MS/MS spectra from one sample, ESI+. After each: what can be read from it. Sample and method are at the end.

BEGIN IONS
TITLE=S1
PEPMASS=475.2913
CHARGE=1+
70.0654 60 C4H8N+
71.0687 2
72.0810 10 C4H10N+
120.0809 18 C8H10N+
219.1491 10 C13H19N2O+
229.1545 100 C11H21N2O3+
230.1581 12
247.1439 3
END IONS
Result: Ion formula C25H39N4O5+; adduct and structure open. Class: Polypeptides. Retention 3.1 min.

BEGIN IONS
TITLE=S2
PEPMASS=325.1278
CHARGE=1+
55.0183 13 C3H3O+
57.0703 4 C4H9+
59.0495 6 C3H7O+
81.0700 2
85.0648 13 C5H9O+
126.0916 3
163.0388 39 C9H7O3+
164.0420 3
164.0705 4
177.0547 9 C10H9O3+
182.0813 3
205.0496 100 C11H9O4+
206.0530 14
219.1014 9 C13H15O3+
223.0600 15 C11H11O5+
229.0854 3
247.0963 51 C14H15O4+ (loss of C2H6O3)
248.0996 9
271.0966 4 C16H15O4+ (loss of 3 H2O)
275.1300 2
289.1067 8 C16H17O5+ (loss of 2 H2O)
325.1280 5 C16H21O7+ precursor
END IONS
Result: Likely formula C16H20O7 ([M+H]+, ion C16H21O7+). Retention 3.1 min.

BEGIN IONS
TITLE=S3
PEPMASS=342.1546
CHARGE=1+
55.0183 4
59.0496 3
70.0654 3
85.0648 11 C5H9O+
86.0964 4
98.0964 7
112.1121 9
163.0388 22 C9H7O3+
183.1494 13
197.1650 5
205.0496 50
206.0528 7
219.1014 12 C13H15O3+
223.0601 11 C11H11O5+
229.0854 3
247.0963 100 C14H15O4+ (loss of C2H9NO3)
248.0997 18
261.1121 4 C15H17O4+ (loss of CH7NO3)
271.0961 9 C16H15O4+ (loss of H9NO3)
289.1067 36 C16H17O5+ (loss of 2 H2O + NH3)
290.1101 9
325.1280 11 C16H21O7+ (loss of NH3)
END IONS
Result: Ion formula C16H24NO7+; adduct and structure open. Retention 3.1 min.

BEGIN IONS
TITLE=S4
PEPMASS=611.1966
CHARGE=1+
57.0339 6 C3H5O+
69.0337 5 C4H5O+
71.0494 48 C4H7O+
75.0442 2
85.0284 53 C4H5O2+
129.0547 14 C6H9O3+
153.0183 23 C7H5O4+
171.0288 11 C7H7O5+
177.0547 25 C10H9O3+
178.0581 2
179.0340 8 C9H7O4+
195.0291 16 C9H7O5+
219.0287 6 C11H7O5+
245.0443 5 C13H9O5+
263.0548 9 C13H11O6+
281.0650 3
303.0861 100 C16H15O6+
304.0895 20
315.0853 2
345.0964 3
369.0960 3
END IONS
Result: Neohesperidin, COc1ccc(C2CC(=O)c3c(O)cc(OC4OC(CO)C(O)C(O)C4OC4OC(C)C(O)C(O)C4O)cc3O2)cc1O or a close isomer (C28H34O15, [M+H]+). Class: Flavonoids. Retention 3.0 min.
Candidates for C28H34O15 [M+H]+, with the chance of each: Hesperidin, COc1ccc(C2CC(=O)c3c(O)cc(OC4OC(COC5OC(C)C(O)C(O)C5O)C(O)C(O)C4O)cc3O2)cc1O 30%; Neohesperidin, COc1ccc(C2CC(=O)c3c(O)cc(OC4OC(CO)C(O)C(O)C4OC4OC(C)C(O)C(O)C4O)cc3O2)cc1O 18%; Clematin, COc1cc(C2CC(=O)c3c(O)cc(OC4OC(COC5OC(C)C(O)C(O)C5O)C(O)C(O)C4O)cc3O2)ccc1O 4%; none of these 48%

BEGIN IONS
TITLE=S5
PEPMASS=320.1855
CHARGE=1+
107.0491 5 C7H7O+
108.0808 5
121.0648 6 C8H9O+
126.0915 4
133.0650 100 C9H9O+
134.0683 10
135.0806 3
145.0650 3
147.0806 19 C10H11O+
173.0962 30 C12H13O+
174.0995 3
191.1068 13 C12H15O2+
196.0972 20 C10H14NO3+
239.1066 12 C16H15O2+ (loss of C2H11NO2)
255.1125 3
267.1017 3
267.1378 11 C18H19O2+ (loss of 2 H2O + NH3)
285.1244 9
285.1478 4
289.1546 4
303.1337 3
303.1711 3
END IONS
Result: Likely formula C18H22O4 ([M+NH4]+, ion C18H26NO4+). Retention 3.0 min.
Candidates for C18H22O4 [M+NH4]+, with the chance of each: Enterodiol, OCC(Cc1cccc(O)c1)C(CO)Cc1cccc(O)c1 30%; 1,6-bis(4-hydroxyphenyl)hexane-1,6-diol, Oc1ccc(C(O)CCCCC(O)c2ccc(O)cc2)cc1 4%; none of these 66%

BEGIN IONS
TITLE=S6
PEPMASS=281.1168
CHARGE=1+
107.0491 70 C7H7O+
120.0809 4
121.0842 5
133.0649 26 C9H9O+
134.0683 4
145.0649 12 C10H9O+
159.0804 4 C11H11O+
161.0596 13 C10H9O2+
163.0502 4
187.0756 25 C12H11O2+ (loss of C6H6O)
191.1069 4
198.0447 11
219.1014 4
219.1127 5
236.1643 6
239.1068 7 C16H15O2+ (loss of C2H2O)
247.0964 4
263.1063 24 C18H15O2+ (loss of H2O)
264.0911 3
264.1100 7
265.1071 4
281.1170 100 C18H17O3+ precursor
END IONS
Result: Ion formula C18H17O3+; adduct and structure open. Retention 3.0 min.

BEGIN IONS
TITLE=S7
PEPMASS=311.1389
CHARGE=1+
107.0492 73 C7H7O+
108.0525 6
144.0809 3 C10H10N+
146.0602 20 C9H8NO+
147.0635 2
188.0708 100 C11H10NO2+
189.0742 13
294.1124 19 C18H16NO3+ (loss of NH3)
295.1158 5
END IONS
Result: C18H18N2O3, [M+H]+: O=C(O)C(Cc1c[nH]c2ccccc12)NCc1ccccc1O or an isomer (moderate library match). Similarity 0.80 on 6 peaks. Retention 3.0 min.

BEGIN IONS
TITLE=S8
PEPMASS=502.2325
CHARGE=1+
70.0291 5 C3H4NO+
70.0654 100 C4H8N+
71.0688 2
75.0266 4 C3H7S+
86.0965 7 C5H12N+
87.0553 19 C3H7N2O+
89.0597 6
102.0914 7 C5H12NO+
104.0528 7 C4H10NS+
139.0871 3
159.0586 11 C6H11N2OS+
160.0430 3
167.0815 5 C8H11N2O2+
183.1498 2
207.1140 3
229.1546 90 C11H21N2O3+
230.1581 12
256.0746 7 C10H14N3O3S+
267.1344 3
274.0862 4
309.1440 8 C15H21N2O5+
326.1172 6 C14H20N3O4S+
END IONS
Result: Likely formula C21H35N5O7S ([M+H]+, ion C21H36N5O7S+). Class: Polypeptides. Retention 2.9 min.

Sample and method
Sample origin: Homo sapiens
Mass spectrometer: Q Exactive
Preparation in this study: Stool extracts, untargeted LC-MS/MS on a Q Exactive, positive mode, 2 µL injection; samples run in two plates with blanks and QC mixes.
Material: stool
Method: positive mode, Q Exactive
Clinical group: schizophrenia
Title: Schizophrenia and aging study
Repository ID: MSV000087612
